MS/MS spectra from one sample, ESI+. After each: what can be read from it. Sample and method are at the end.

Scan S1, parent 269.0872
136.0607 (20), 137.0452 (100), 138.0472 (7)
Fragments: 137.0452 C5H5N4O+, 136.0607 C4H10NO4+. C10H12N4O5, seen as [M+H]+; assigned to Inosine, O=c1nc[nH]c2c1ncn2C1OC(CO)C(O)C1O. Retention time: 0.9 min.
Structure candidates for C10H12N4O5 [M+H]+, most likely first: Inosine, O=c1nc[nH]c2c1ncn2C1OC(CO)C(O)C1O, p=0.91 | not listed, p=0.09

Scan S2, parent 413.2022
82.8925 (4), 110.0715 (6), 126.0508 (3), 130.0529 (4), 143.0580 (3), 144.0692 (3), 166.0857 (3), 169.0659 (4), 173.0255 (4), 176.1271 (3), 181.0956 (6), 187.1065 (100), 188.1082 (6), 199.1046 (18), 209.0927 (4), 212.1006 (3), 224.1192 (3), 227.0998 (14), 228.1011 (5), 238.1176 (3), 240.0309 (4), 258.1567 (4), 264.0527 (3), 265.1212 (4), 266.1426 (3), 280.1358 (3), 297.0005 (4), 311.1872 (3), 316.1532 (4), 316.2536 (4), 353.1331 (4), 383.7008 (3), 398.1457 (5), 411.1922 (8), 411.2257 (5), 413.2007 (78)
Main product ions: 187.1065 C8H15N2O3+, 181.0956 C9H13N2O2+, 110.0715 C5H8N3+. C18H29N4O7+; most likely C18H28N4O7 as [M+H]+. No structure assigned. Retention time: 1.5 min.
Structure candidates for C18H28N4O7 [M+H]+, most likely first: CC(NC(=O)C1CCCN1C(=O)C(CCC(=O)O)NC(=O)C1CCCN1)C(=O)O (in silico), p=0.20 | not listed, p=0.80

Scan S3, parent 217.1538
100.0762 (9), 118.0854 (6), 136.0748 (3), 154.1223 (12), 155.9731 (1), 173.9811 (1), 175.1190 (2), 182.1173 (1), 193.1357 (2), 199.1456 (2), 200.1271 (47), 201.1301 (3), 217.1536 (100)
C10H21N2O3+; most likely C10H20N2O3 as [M+H]+. No structure assigned. Likely class: Carboxylic acids and derivatives. Retention time: 1.6 min.
Structure candidates for C10H20N2O3 [M+H]+, most likely first: 2-(5-aminopentanoylamino)-3-methylbutanoic acid, CC(C)C(NC(=O)CCCCN)C(=O)O, p=0.34 | not listed, p=0.66

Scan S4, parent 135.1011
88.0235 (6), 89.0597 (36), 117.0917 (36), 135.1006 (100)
C6H15O3+; most likely C6H14O3 as [M+H]+. No structure assigned. Retention time: 1.9 min.
Structure candidates for C6H14O3 [M+H]+, most likely first: 2-(2-Ethoxyethoxy)ethanol, CCOCCOCCO, p=0.33 | not listed, p=0.67

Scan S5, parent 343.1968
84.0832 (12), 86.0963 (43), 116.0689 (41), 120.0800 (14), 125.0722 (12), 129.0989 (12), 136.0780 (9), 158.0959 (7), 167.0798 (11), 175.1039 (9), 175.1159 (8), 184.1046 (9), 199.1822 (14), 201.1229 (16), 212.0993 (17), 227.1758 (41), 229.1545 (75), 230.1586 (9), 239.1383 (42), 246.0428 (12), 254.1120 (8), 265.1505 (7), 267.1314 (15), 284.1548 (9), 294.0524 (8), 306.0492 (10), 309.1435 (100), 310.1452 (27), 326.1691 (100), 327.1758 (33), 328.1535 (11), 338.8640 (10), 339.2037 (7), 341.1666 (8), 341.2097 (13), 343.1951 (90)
C15H27N4O5+; most likely C15H26N4O5 as [M+H]+. No structure assigned. Retention time: 2.4 min.

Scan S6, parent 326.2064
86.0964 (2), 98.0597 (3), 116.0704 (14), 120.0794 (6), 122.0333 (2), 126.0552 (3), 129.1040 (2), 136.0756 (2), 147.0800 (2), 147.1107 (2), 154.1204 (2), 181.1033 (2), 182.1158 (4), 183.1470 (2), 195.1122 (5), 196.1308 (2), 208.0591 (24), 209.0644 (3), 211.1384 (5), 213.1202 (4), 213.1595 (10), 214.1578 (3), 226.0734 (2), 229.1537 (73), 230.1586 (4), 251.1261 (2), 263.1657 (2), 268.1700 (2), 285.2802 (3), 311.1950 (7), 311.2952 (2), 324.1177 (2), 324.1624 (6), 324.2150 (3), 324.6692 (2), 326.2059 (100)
C16H28N3O4+; most likely C16H27N3O4 as [M+H]+. No structure assigned. Likely class: Polypeptides. Retention time: 2.5 min.
Structure candidates for C16H27N3O4 [M+H]+, most likely first: Pro-Pro-Ile, CCC(C)C(NC(=O)C1CCCN1C(=O)C1CCCN1)C(=O)O, p=0.16 | Pro-Pro-Leu, CC(C)CC(NC(=O)C1CCCN1C(=O)C1CCCN1)C(=O)O, p=0.03 | not listed, p=0.81

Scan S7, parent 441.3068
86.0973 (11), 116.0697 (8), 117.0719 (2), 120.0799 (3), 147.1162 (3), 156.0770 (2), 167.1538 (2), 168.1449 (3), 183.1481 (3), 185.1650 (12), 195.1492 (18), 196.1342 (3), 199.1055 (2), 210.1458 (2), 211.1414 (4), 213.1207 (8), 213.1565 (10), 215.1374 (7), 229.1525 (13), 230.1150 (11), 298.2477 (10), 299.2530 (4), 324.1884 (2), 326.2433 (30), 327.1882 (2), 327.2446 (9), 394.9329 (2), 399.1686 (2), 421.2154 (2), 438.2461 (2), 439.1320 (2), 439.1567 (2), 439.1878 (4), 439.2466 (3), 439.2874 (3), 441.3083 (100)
C22H41N4O5+; most likely C22H40N4O5 as [M+H]+. No structure assigned. Retention time: 2.8 min.

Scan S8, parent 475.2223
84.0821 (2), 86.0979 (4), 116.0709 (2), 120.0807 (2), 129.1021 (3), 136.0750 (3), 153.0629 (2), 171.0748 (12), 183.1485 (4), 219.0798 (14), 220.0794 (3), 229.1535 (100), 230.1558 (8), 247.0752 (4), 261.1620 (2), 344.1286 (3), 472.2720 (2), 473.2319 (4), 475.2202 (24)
Main product ions: 229.1535 C11H21N2O3+, 183.1485 C10H19N2O+, 171.0748 C7H11N2O3+. C20H35N4O7S+; most likely C20H34N4O7S as [M+H]+. No structure assigned. Retention time: 2.8 min.
Structure candidates for C20H34N4O7S [M+H]+, most likely first: CCC(C)C(NC(=O)C1CCCN1C(=O)C(CCSC)NC(=O)C(N)CC(=O)O)C(=O)O (in silico), p=0.12 | CSCCC(NC(=O)C(N)CC(=O)O)C(=O)N1CCCC1C(=O)NC(CC(C)C)C(=O)O (in silico), p=0.04 | not listed, p=0.84

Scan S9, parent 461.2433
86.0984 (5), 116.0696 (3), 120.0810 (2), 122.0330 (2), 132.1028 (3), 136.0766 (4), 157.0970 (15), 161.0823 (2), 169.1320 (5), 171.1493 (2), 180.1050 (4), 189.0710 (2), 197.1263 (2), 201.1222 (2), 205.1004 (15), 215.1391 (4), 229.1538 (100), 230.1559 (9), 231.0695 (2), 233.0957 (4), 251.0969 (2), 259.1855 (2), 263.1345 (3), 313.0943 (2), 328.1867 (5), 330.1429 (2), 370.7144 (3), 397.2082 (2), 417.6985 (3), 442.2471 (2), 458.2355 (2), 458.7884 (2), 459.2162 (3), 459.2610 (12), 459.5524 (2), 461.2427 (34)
C20H37N4O6S+; most likely C20H36N4O6S as [M+H]+. No structure assigned. Retention time: 3.1 min.
Structure candidates for C20H36N4O6S [M+H]+, most likely first: CCC(C)C(NC(=O)C1CCCN1C(=O)C(CCSC)NC(=O)C(N)C(C)O)C(=O)O (in silico), p=0.13 | CSCCC(NC(=O)C(N)C(C)O)C(=O)N1CCCC1C(=O)NC(CC(C)C)C(=O)O (in silico), p=0.06 | not listed, p=0.81

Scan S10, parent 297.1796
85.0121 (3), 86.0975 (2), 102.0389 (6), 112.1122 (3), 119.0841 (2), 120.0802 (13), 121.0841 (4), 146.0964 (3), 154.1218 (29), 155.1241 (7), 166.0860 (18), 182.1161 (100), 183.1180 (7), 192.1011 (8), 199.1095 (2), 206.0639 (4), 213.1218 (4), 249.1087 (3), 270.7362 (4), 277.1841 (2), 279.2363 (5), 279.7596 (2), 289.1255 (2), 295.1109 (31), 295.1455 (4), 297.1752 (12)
C15H25N2O4+; most likely C15H24N2O4 as [M+H]+. No structure assigned. Retention time: 3.1 min.

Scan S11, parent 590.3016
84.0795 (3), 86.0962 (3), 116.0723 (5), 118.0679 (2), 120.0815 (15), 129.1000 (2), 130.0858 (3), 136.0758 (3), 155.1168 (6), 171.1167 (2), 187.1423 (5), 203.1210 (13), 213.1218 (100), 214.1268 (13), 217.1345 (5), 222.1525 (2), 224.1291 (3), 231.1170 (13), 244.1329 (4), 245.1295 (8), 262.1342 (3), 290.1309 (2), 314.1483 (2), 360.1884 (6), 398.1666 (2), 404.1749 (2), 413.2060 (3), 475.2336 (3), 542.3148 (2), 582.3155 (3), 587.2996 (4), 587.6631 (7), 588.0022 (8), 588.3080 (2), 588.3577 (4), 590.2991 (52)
C29H44N5O6S+; most likely C29H43N5O6S as [M+H]+. No structure assigned. Retention time: 3.6 min.
Structure candidates for C29H43N5O6S [M+H]+, most likely first: CSCCC(NC(=O)C(N)C(C)C)C(=O)NC(Cc1ccccc1)C(=O)N1CCCC1C(=O)N1CCCC1C(=O)O (in silico), p=0.20 | not listed, p=0.80

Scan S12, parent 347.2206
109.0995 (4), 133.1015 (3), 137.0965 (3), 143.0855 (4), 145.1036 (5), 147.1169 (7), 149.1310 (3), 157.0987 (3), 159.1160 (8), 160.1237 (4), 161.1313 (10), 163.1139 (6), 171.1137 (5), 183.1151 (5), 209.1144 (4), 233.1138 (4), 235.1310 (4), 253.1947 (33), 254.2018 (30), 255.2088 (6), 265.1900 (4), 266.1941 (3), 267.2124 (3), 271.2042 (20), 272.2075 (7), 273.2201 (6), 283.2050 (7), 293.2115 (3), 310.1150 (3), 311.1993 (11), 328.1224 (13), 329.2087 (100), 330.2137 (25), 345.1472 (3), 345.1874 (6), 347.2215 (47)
Composition C21H31O4+; not identified further. Retention time: 3.7 min.

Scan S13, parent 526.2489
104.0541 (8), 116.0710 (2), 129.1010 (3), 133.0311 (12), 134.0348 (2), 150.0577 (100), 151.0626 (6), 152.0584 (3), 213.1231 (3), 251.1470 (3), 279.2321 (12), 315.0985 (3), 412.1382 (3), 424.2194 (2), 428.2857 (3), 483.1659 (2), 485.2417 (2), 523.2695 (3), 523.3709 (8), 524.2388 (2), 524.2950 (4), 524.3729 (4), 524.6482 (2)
Unknown. Retention time: 3.7 min.

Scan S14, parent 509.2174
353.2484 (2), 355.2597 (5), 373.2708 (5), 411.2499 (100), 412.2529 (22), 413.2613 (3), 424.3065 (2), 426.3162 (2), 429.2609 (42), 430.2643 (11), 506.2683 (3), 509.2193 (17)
Fragment formulas: 429.2609 C24H38NaO5+, 411.2499 C24H36NaO4+, 373.2708 C22H38NaO3+, 355.2597 C22H36NaO2+. C24H38NaO8S+; most likely C24H38O8S as [M+Na]+. No structure assigned. Retention time: 4.7 min.
Structure candidates for C24H38O8S [M+Na]+, most likely first: CC(CCC(=O)O)C1CCC2C3C(O)CC4CC(OS(=O)(=O)O)CCC4(C)C3CC(=O)C12C (in silico), p=0.13 | CC(CCC(=O)O)C1CCC2C3C(OS(=O)(=O)O)CC4CC(=O)CCC4(C)C3CC(O)C12C, p=0.13 | CC(CCC(=O)O)C1CCC2C3C(=O)CC4CC(O)CCC4(C)C3CC(OS(=O)(=O)O)C12C (in silico), p=0.03 | not listed, p=0.71

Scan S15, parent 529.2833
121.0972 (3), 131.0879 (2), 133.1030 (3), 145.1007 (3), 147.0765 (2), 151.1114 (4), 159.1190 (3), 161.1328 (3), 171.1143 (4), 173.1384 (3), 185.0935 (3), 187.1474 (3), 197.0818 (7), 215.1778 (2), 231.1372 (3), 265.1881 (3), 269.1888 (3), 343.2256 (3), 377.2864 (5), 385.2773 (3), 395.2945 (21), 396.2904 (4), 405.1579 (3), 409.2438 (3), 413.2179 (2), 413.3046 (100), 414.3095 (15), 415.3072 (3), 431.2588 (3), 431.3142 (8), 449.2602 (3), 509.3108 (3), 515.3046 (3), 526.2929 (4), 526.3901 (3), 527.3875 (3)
Ion formula probably C27H45O8S+. Retention time: 5.8 min.

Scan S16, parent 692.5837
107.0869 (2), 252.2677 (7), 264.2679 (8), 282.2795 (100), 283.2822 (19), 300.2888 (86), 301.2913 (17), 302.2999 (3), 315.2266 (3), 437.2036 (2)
No confident match or formula. Retention time: 6.9 min.

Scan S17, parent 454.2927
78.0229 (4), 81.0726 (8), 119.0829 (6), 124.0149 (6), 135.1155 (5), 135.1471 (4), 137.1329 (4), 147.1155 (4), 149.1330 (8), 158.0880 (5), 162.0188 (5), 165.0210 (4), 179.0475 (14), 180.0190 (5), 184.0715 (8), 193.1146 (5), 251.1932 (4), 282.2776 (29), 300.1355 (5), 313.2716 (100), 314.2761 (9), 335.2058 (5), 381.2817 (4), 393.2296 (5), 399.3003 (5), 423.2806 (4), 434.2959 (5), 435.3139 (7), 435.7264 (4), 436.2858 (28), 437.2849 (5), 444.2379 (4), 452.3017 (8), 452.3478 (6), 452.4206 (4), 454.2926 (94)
Fragments: 313.2716 C19H37O3+, 282.2776 C18H36NO+, 149.1330 C11H17+, 137.1329 C10H17+, 135.1155 C10H15+, 124.0149 C2H7NO3P+. Composition C21H45NO7P+; not identified further. Likely class: Glycerophospholipids. Retention time: 7.4 min.

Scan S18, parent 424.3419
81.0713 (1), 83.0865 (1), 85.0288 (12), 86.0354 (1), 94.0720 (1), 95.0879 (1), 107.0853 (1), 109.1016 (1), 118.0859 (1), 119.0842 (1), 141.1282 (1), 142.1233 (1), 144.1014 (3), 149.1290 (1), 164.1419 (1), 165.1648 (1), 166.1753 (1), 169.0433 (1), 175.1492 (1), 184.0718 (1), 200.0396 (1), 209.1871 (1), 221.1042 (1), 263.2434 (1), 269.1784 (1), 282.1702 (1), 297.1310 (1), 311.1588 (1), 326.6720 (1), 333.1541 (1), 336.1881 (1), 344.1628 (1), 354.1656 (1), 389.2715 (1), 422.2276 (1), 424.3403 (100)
Composition C25H46NO4+; not identified further. Retention time: 7.6 min.

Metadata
Organism: Mus musculus
MS platform: maXis
Preparation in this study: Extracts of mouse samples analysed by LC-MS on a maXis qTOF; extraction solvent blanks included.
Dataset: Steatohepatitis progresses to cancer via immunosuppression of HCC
